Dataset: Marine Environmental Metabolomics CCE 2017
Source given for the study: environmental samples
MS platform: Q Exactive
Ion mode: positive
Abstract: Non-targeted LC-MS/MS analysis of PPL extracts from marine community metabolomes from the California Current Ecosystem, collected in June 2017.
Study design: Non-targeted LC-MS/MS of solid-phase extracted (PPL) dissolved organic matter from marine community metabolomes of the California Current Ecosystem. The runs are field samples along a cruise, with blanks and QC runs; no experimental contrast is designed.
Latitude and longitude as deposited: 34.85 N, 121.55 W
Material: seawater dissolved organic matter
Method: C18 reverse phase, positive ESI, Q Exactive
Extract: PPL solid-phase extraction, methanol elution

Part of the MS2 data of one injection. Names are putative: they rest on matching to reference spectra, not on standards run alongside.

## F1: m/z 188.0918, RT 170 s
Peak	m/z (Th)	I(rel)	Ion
1	82.029	53	C4H4NO+
2	86.060	194	C4H8NO+
3	96.044	163	C5H6NO+
4	114.055	442	C5H8NO2+
5	128.071	999	C6H10NO2+
6	129.055	38
7	142.050	31
8	142.086	34
9	146.081	872	C6H12NO3+
10	156.066	415	C7H10NO3+
11	188.092	97	C8H14NO4+ precursor
Ion C8H14NO4+, likely [M+H]+ of C8H13NO4; structure open. Estimated probability 0.89.
Candidates for C8H13NO4 [M+H]+, with the chance of each: methyl (2S,4R)-1-acetyl-4-hydroxypyrrolidine-2-carboxylate, COC(=O)C1CC(O)CN1C(C)=O, p=0.09 | methyl (Z)-2-acetamido-4-methoxybut-2-enoate, COCC=C(NC(C)=O)C(=O)OC, p=0.06 | not listed, p=0.85

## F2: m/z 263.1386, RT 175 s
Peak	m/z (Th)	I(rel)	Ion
1	144.080	35	C10H10N+
2	158.097	87	C11H12N+
3	175.123	24	C11H15N2+
4	203.081	25	C11H11N2O2+
5	213.102	171	C13H13N2O+
6	216.103	92	C13H14NO2+
7	217.134	24	C13H17N2O+
8	231.113	117	C13H15N2O2+
9	244.961	39
10	245.057	117
11	245.095	37
12	245.129	250	C14H17N2O2+
13	246.112	22	C14H16NO3+
14	263.139	999	C14H19N2O3+ precursor
Composition C14H19N2O3+; not identified further. Estimated probability 0.99.

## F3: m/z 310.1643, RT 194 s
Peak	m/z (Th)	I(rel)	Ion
1	88.039	219	C3H6NO2+
2	132.081	56	C9H10N+
3	149.096	59	C10H13O+
4	160.076	53	C10H10NO+
5	165.091	72	C10H13O2+
6	190.123	42	C12H16NO+
7	191.107	48	C12H15O2+
8	192.102	106	C11H14NO2+
9	208.133	40	C12H18NO2+
10	250.144	162	C14H20NO3+
11	252.123	73	C13H18NO4+
12	268.154	43	C14H22NO4+
13	292.119	33
14	310.165	999	C16H24NO5+ precursor
Composition C16H24NO5+; not identified further. Estimated probability 1.00.

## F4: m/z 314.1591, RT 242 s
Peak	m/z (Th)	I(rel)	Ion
1	145.101	162	C11H13+
2	159.081	104	C11H11O+
3	173.096	211	C12H13O+
4	190.123	235	C12H16NO+
5	191.107	107	C12H15O2+
6	201.091	184	C13H13O2+
7	208.097	113	C11H14NO3+
8	218.118	281	C13H16NO2+
9	236.128	313	C13H18NO3+
10	250.144	999	C14H20NO3+
11	268.154	377	C14H22NO4+
12	278.139	117	C15H20NO4+
13	296.149	325	C15H22NO5+
14	314.160	376	C15H24NO6+ precursor
Composition C15H24NO6+; not identified further. Estimated probability 1.00.

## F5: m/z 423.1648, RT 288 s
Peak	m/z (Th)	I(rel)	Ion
1	201.092	251
2	241.121	251
3	253.123	290	C17H17O2+
4	257.117	266	C16H17O3+
5	285.149	259	C18H21O3+
6	299.127	281	C18H19O4+
7	313.143	321	C19H21O4+
8	341.139	558	C20H21O5+
9	345.135	250
10	359.150	559	C20H23O6+
11	377.162	318
12	387.143	487	C21H23O7+
13	405.156	731	C21H25O8+
14	423.165	999	C21H27O9+ precursor
Ion C21H27O9+, likely [M+H]+ of C21H26O9; structure open. Estimated probability 0.93.

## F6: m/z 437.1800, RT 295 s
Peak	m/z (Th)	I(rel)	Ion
1	267.137	564	C18H19O2+
2	281.117	546
3	295.132	670	C19H19O3+
4	299.127	563	C18H19O4+
5	313.143	580	C19H21O4+
6	327.123	583	C19H19O5+
7	341.139	529	C20H21O5+
8	355.154	999	C21H23O5+
9	373.127	480	C20H21O7+
10	373.167	857
11	383.149	507	C22H23O6+
12	401.162	953
13	419.132	774
14	419.181	998
Composition C22H29O9+; not identified further. Another ion of the same compound would help confirm this. Estimated probability 0.92.

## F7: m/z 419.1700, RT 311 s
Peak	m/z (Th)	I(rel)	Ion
1	143.085	111	C11H11+
2	175.076	119	C11H11O2+
3	253.122	156	C17H17O2+
4	267.138	150	C18H19O2+
5	295.133	118	C19H19O3+
6	309.148	145	C20H21O3+
7	313.143	144	C19H21O4+
8	327.160	148	C20H23O4+
9	337.143	135	C21H21O4+
10	355.155	247	C21H23O5+
11	373.165	215	C21H25O6+
12	383.150	184	C22H23O6+
13	401.159	334	C22H25O7+
14	419.172	999	C22H27O8+ precursor
Composition C22H27O8+; not identified further. Estimated probability 0.93.

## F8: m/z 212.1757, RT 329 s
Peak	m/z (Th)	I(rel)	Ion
1	152.144	410	C10H18N+
2	170.154	999	C10H20NO+
3	171.149	54	C9H19N2O+
4	212.176	847	C11H22N3O+ precursor
Ion C11H22N3O+, likely [M+H]+ of C11H21N3O; structure open. Estimated probability 0.82.

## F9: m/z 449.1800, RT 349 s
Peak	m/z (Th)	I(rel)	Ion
1	135.081	157	C9H11O+
2	145.102	160	C11H13+
3	167.070	158	C9H11O3+
4	227.107	160	C15H15O2+
5	325.145	181	C20H21O4+
6	339.159	167	C21H23O4+
7	367.154	231	C22H23O5+
8	385.164	301	C22H25O6+
9	403.177	219
10	413.154	308
11	417.158	171
12	431.169	359	C23H27O8+
13	447.344	162
14	449.183	999	C23H29O9+ precursor
Composition C23H29O9+; not identified further. Estimated probability 0.97.

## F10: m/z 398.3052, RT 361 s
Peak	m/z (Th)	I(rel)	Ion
1	94.065	83	C6H8N+
2	95.086	87	C7H11+
3	105.070	99	C8H9+
4	107.086	100	C8H11+
5	119.086	90	C9H11+
6	176.143	240	C12H18N+
7	220.170	130	C14H22NO+
8	317.139	82
9	335.149	78
10	363.141	130
11	363.182	137
12	380.295	363	C26H38NO+
13	381.150	79
14	398.307	999	C26H40NO2+ precursor
Composition C26H40NO2+; not identified further. Estimated probability 0.91.

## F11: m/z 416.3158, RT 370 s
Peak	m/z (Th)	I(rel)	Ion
1	160.112	50	C11H14N+
2	184.112	19	C13H14N+
3	186.128	217	C13H16N+
4	188.144	22	C13H18N+
5	212.143	27	C15H18N+
6	226.159	102	C16H20N+
7	228.174	16	C16H22N+
8	321.133	15
9	335.148	19
10	353.158	14
11	375.141	15
12	381.153	19
13	398.306	24	C26H40NO2+
14	416.316	999	C26H42NO3+ precursor
Composition C26H42NO3+; not identified further. Estimated probability 0.91.

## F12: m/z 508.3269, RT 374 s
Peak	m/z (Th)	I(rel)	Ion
1	81.070	23	C6H9+
2	93.070	27	C7H9+
3	109.065	27	C7H9O+
4	110.097	499	C7H12N+
5	416.316	36	C26H42NO3+
6	434.327	97	C26H44NO4+
7	472.306	127	C28H42NO5+
8	490.317	538	C28H44NO6+
9	508.329	999	C28H46NO7+ precursor
Composition C28H46NO7+; not identified further. Estimated probability 1.00.

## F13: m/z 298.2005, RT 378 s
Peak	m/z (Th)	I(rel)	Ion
1	79.054	44	C6H7+
2	81.070	999	C6H9+
3	84.045	138	C4H6NO+
4	95.086	256	C7H11+
5	116.071	229	C5H10NO2+
6	130.050	203	C5H8NO3+
7	137.133	89	C10H17+
8	145.050	61	C6H9O4+
9	151.075	51	C9H11O2+
10	162.076	473	C6H12NO4+
11	217.122	107	C14H17O2+
12	235.133	64	C14H19O3+
13	263.127	133
14	281.138	379
Ion C16H28NO4+, likely [M+H]+ of C16H27NO4; structure open. Estimated probability 0.98.
Candidates for C16H27NO4 [M+H]+, with the chance of each: COC(=O)CCC(NCC=C(C)CCC=C(C)C)C(=O)O (in silico), p=0.16 | not listed, p=0.84

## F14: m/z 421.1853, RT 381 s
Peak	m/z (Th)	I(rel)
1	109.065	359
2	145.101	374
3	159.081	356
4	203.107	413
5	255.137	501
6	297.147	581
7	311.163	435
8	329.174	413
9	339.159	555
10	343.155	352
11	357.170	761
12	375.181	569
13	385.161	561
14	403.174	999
Unassigned.

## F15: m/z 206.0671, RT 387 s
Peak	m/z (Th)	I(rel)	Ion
1	135.030	33
2	152.057	999	C5H6N5O+
3	153.041	149	C5H5N4O2+
4	154.025	47
5	164.057	179	C6H6N5O+
6	188.057	303	C8H6N5O+
7	206.067	930	C8H8N5O2+ precursor
Composition C8H8N5O2+; not identified further. Likely class: Imidazopyrimidines. Estimated probability 1.00.

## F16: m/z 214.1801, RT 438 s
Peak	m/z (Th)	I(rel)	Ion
1	81.070	29	C6H9+
2	91.054	18	C7H7+
3	93.070	21	C7H9+
4	95.086	160	C7H11+
5	109.101	58	C8H13+
6	114.091	29	C6H12NO+
7	119.086	30	C9H11+
8	128.107	19	C7H14NO+
9	137.096	34	C9H13O+
10	140.107	18	C8H14NO+
11	149.941	21
12	161.133	31	C12H17+
13	182.154	240	C11H20NO+
14	214.180	999	C12H24NO2+ precursor
Composition C12H24NO2+; not identified further. Estimated probability 0.99.

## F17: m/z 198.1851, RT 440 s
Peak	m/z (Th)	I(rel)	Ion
1	83.086	757	C6H11+
2	93.070	160	C7H9+
3	95.086	191	C7H11+
4	97.065	216	C6H9O+
5	97.101	505	C7H13+
6	107.086	496	C8H11+
7	109.101	149	C8H13+
8	115.964	194
9	126.955	731
10	133.968	208
11	144.966	254
12	163.148	999	C12H19+
13	181.158	604	C12H21O+
14	198.185	910	C12H24NO+ precursor
Composition C12H24NO+; not identified further. Estimated probability 1.00.

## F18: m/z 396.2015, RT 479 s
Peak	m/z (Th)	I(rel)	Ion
1	90.055	999	C3H8NO2+
2	95.086	722	C7H11+
3	145.101	449	C11H13+
4	157.101	311	C12H13+
5	173.096	202	C12H13O+
6	185.096	237	C13H13O+
7	201.091	415	C13H13O2+
8	217.123	323	C14H17O2+
9	234.149	240	C14H20NO2+
10	245.117	234	C15H17O3+
11	262.143	723	C15H20NO3+
12	276.159	914	C16H22NO3+
13	294.169	340	C16H24NO4+
14	336.181	727	C18H26NO5+
Composition C20H30NO7+; not identified further. Likely class: Carboxylic acids and derivatives. Estimated probability 1.00.

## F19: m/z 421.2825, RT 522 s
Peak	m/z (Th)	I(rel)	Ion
1	80.050	71	C5H6N+
2	81.070	48	C6H9+
3	91.054	39
4	94.065	315	C6H8N+
5	105.070	51	C8H9+
6	107.086	46	C8H11+
7	119.086	78	C9H11+
8	133.101	59	C10H13+
9	142.026	83	C2H9NO4P+
10	245.225	59
11	262.253	999	C18H32N+
12	280.263	100	C18H34NO+
13	360.229	51	C18H35NO4P+
14	386.246	39
Ion C20H42N2O5P+, likely [M+H]+ of C20H41N2O5P; structure open. Estimated probability 0.98.
Candidates for C20H41N2O5P [M+H]+, with the chance of each: CCCCCCCCCC=CCCC=CC(O)C(N)COP(=O)(O)OCCN (in silico), p=0.16 | not listed, p=0.84

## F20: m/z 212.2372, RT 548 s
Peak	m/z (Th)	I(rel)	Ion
1	83.086	108	C6H11+
2	88.953	28
3	97.101	117	C7H13+
4	111.117	23	C8H15+
5	147.990	17
6	162.066	10
7	184.837	13
8	212.237	999	C14H30N+ precursor
Composition C14H30N+; not identified further. Estimated probability 1.00.

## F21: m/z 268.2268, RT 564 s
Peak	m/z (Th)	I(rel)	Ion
1	83.086	98	C6H11+
2	91.054	27	C7H7+
3	93.070	26	C7H9+
4	95.086	78	C7H11+
5	98.097	28	C6H12N+
6	100.112	452	C6H14N+
7	109.101	99	C8H13+
8	119.086	72	C9H11+
9	134.096	24	C9H12N+
10	137.096	126	C9H13O+
11	154.123	73	C9H16NO+
12	186.149	225	C10H20NO2+
13	236.201	80	C15H26NO+
14	268.227	999	C16H30NO2+ precursor
Composition C16H30NO2+; not identified further. Estimated probability 1.00.

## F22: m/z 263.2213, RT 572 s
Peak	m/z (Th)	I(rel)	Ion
1	89.060	999
2	107.070	60	C4H11O3+
3	133.086	201
4	151.097	237	C6H15O4+
Ion C14H31O4+, likely [M+H]+ of C14H30O4; structure open. Estimated probability 0.96.
Candidates for C14H30O4 [M+H]+, with the chance of each: 2-[2-(2-octoxyethoxy)ethoxy]ethanol, CCCCCCCCOCCOCCOCCO, p=0.19 | not listed, p=0.81

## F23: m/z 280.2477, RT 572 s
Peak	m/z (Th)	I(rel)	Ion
1	89.060	999
2	107.071	55	C4H11O3+
3	133.086	320
4	151.097	623	C6H15O4+
5	201.184	46	C12H25O2+
6	263.221	357	C14H31O4+
Ion C14H34NO4+, likely [M+NH4]+ of C14H30O4; structure open. Estimated probability 0.99.
Candidates for C14H30O4 [M+NH4]+, with the chance of each: 2-[2-(2-octoxyethoxy)ethoxy]ethanol, CCCCCCCCOCCOCCOCCO, p=0.43 | not listed, p=0.57

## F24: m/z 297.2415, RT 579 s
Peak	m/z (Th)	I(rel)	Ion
1	81.070	153	C6H9+
2	83.086	189	C6H11+
3	93.070	198	C7H9+
4	95.086	234	C7H11+
5	107.086	446	C8H11+
6	109.101	211	C8H13+
7	111.080	127	C7H11O+
8	119.086	137	C9H11+
9	121.101	289	C9H13+
10	135.117	999	C10H15+
11	149.133	155	C11H17+
12	153.127	166	C10H17O+
13	191.179	364	C14H23+
14	209.191	414	C14H25O+
Composition C18H33O3+; not identified further. Estimated probability 1.00.

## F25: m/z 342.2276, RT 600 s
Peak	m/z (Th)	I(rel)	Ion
1	107.086	81	C8H11+
2	149.096	356	C10H13O+
3	191.107	195
4	199.148	86	C15H19+
5	201.164	164	C15H21+
6	219.101	102
7	229.159	537	C16H21O+
8	247.169	334	C16H23O2+
9	257.154	222	C17H21O2+
10	275.164	863	C17H23O3+
11	279.195	999	C17H27O3+
12	293.174	510	C17H25O4+
13	311.185	246	C17H27O5+
14	325.201	421	C18H29O5+
Ion C18H32NO5+, likely [M+NH4]+ of C18H28O5; structure open. Estimated probability 0.99.

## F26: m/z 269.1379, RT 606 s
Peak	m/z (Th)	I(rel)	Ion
1	111.044	111	C6H7O2+
2	115.039	45	C5H7O3+
3	125.023	124	C6H5O3+
4	153.055	124	C8H9O3+
5	153.091	70	C9H13O2+
6	157.050	98	C7H9O4+
7	181.050	58	C9H9O4+
8	181.086	300	C10H13O3+
9	181.121	53
10	191.107	82	C12H15O2+
11	209.117	999	C12H17O3+
12	213.112	545	C11H17O4+
13	237.112	441	C13H17O4+
14	251.202	38
Composition C14H21O5+; not identified further. Estimated probability 1.00.

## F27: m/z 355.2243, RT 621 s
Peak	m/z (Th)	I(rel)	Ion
1	81.070	83	C6H9+
2	83.086	292	C6H11+
3	95.086	103	C7H11+
4	98.984	281	H4O4P+
5	101.096	360	C6H13O+
6	109.101	72	C8H13+
7	121.101	40	C9H13+
8	125.000	110	C2H6O4P+
9	143.010	151	C2H8O5P+
10	199.073	999	C6H16O5P+
11	255.135	227	C10H24O5P+
12	299.161	128	C12H28O6P+
13	308.900	110
14	355.229	146
Ion C16H36O6P+, likely [M+H]+ of C16H35O6P; structure open. Likely class: Organic phosphoric acids and derivatives. Estimated probability 0.98.
Candidates for C16H35O6P [M+H]+, with the chance of each: CCCCOCCOP(=O)(OCCCC)OCCOCCCC (in silico), p=0.22 | not listed, p=0.78

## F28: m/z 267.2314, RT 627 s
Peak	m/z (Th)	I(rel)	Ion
1	81.070	289	C6H9+
2	83.086	190	C6H11+
3	95.086	264	C7H11+
4	97.101	198	C7H13+
5	98.984	149
6	107.086	467	C8H11+
7	109.101	246	C8H13+
8	119.086	362	C9H11+
9	123.117	179	C9H15+
10	141.127	229	C9H17O+
11	191.179	134	C14H23+
12	207.211	157	C15H27+
13	249.222	198	C17H29O+
14	267.232	999	C17H31O2+ precursor
Composition C17H31O2+; not identified further. Estimated probability 0.99.

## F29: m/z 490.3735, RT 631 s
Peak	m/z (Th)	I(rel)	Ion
1	86.097	34
2	104.107	999	C5H14NO+
3	132.102	196	C6H14NO2+
4	426.139	31
5	490.374	961	C26H52NO7+ precursor
Composition C26H52NO7+; not identified further. Estimated probability 0.99.

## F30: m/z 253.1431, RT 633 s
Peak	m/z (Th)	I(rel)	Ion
1	83.086	53	C6H11+
2	115.039	48	C5H7O3+
3	137.060	151	C8H9O2+
4	165.055	87	C9H9O3+
5	193.122	999	C12H17O2+
6	221.117	945	C13H17O3+
7	253.142	142	C14H21O4+ precursor
Ion C14H21O4+, likely [M+H]+ of C14H20O4; structure open. Estimated probability 0.98.
Candidates for C14H20O4 [M+H]+, with the chance of each: COC(=O)CCC(=O)C1=C(C)C(=O)CCC1(C)C (in silico), p=0.09 | COC(=O)C1(C)CC2C(=O)CC1(C)C(=O)C2(C)C, p=0.07 | not listed, p=0.84

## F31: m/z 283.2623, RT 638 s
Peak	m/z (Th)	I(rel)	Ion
1	81.070	894	C6H9+
2	83.086	999	C6H11+
3	85.101	641	C6H13+
4	93.070	463	C7H9+
5	95.086	895	C7H11+
6	97.065	435	C6H9O+
7	97.101	887	C7H13+
8	107.086	610	C8H11+
9	109.101	523	C8H13+
10	121.101	785	C9H13+
11	135.117	866	C10H15+
12	149.133	744	C11H17+
13	163.148	465
14	247.242	811	C18H31+
Level 3: C18H34O2 | [M+H]+ | FA 18:1 or isomer. The chain is known only by its carbons and double bonds.

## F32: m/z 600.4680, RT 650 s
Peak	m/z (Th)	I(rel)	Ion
1	85.101	181	C6H13+
2	87.044	57	C4H7O2+
3	89.060	999	C4H9O2+
4	117.091	63	C6H13O2+
5	133.086	569	C6H13O3+
6	177.112	185	C8H17O4+
7	257.247	72	C16H33O2+
8	301.273	60	C18H37O3+
9	415.255	43	C18H39O10+
10	447.348	52
11	556.299	80
12	583.439	83
Ion C30H66NO10+, likely [M+NH4]+ of C30H62O10; structure open. Estimated probability 0.96.
Candidates for C30H62O10 [M+NH4]+, with the chance of each: CCCCCCCCCCOCC(C)OCC(C)OCCOCCOCCOCCOCCOCCOCCO, p=0.51 | Polidocanol, CCCCCCCCCCCCOCCOCCOCCOCCOCCOCCOCCOCCOCCO, p=0.03 | not listed, p=0.46

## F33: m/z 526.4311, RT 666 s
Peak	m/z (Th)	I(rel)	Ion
1	85.101	183	C6H13+
2	89.060	999
3	133.086	622
4	177.112	149
5	327.202	111	C14H31O8+
6	509.403	118
Ion C27H60NO8+, likely [M+NH4]+ of C27H56O8; structure open. Likely class: Organooxygen compounds. Estimated probability 0.97.
Candidates for C27H56O8 [M+NH4]+, with the chance of each: CCCCCCCCCCCCCOCCOCCOCCOCCOCCOCCOCCO, p=0.19 | CCCCCCCCCCCC(C)OCCOCCOCCOCCOCCOCCOCCO (in silico), p=0.10 | not listed, p=0.71

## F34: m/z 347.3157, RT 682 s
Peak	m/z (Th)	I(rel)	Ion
1	85.101	162	C6H13+
2	89.060	999
3	107.070	43	C4H11O3+
4	133.086	248
5	151.097	376	C6H15O4+
Composition C20H43O4+; not identified further. Estimated probability 1.00.

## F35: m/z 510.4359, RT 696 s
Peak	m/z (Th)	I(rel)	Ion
1	85.101	106	C6H13+
2	89.060	999
3	97.101	39
4	107.070	31
5	133.086	520
6	177.113	158
7	283.174	142	C12H27O7+
8	493.408	194
Ion C27H60NO7+, likely [M+NH4]+ of C27H56O7; structure open. Estimated probability 0.98.
Candidates for C27H56O7 [M+NH4]+, with the chance of each: CCCCCCCCCCCCCCCOCCOCCOCCOCCOCCOCCO, p=0.50 | not listed, p=0.50
